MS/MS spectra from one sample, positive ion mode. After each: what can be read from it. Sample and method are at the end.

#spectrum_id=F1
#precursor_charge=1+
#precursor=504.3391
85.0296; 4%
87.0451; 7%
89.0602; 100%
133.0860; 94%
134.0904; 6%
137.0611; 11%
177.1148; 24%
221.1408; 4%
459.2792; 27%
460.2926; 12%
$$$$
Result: Composition C22H50NO11+; not identified further. Class: Organooxygen compounds. RT 136 s.

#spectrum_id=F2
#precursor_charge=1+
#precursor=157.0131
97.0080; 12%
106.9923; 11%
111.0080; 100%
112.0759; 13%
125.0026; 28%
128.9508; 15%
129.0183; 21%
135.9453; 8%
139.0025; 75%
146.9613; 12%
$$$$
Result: Composition C6H5O5+; not identified further. RT 39 s.
Possible structures (probability): Citric acid, O=C(O)CC(O)(CC(=O)O)C(=O)O as [M+H-2H2O]+ (30%) | 2-(2,5-dioxofuran-3-yl)acetic acid, O=C(O)CC1=CC(=O)OC1=O as [M+H]+ (17%) | 2,6-dioxo-3H-pyran-5-carboxylic acid, O=C1CC=C(C(=O)O)C(=O)O1 as [M+H]+ (9%) | O=C1C=C(C(=O)O)CC(=O)O1 as [M+H]+ (8%) | 2-(3-hydroxy-5-oxofuran-2-ylidene)acetic acid, O=C(O)C=C1OC(=O)C=C1O as [M+H]+ (3%) | not listed (33%)

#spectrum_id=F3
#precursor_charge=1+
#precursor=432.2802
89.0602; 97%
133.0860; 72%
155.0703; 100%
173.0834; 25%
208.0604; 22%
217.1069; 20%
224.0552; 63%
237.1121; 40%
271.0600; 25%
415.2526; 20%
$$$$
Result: Composition C18H42NO10+; not identified further. RT 126 s.

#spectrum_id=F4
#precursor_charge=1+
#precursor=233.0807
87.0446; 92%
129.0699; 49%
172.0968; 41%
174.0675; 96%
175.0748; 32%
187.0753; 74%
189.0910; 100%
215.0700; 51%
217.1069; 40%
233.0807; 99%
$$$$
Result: Composition C13H13O4+; not identified further. RT 149 s.

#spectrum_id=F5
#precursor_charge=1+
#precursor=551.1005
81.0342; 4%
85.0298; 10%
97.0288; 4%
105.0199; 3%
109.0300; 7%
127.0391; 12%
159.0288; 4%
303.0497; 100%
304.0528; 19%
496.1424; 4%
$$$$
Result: Ion C24H23O15+, likely [M+H]+ of C24H22O15; structure open. Class: Flavonoids. RT 160 s.

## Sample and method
Source: Zea mays
MS platform: Q-Exactive
Study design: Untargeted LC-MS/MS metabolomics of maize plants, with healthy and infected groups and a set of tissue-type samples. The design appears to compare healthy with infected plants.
Health: infected
Method: Q-Exactive LC-MS/MS
Title: 3D-Maize I
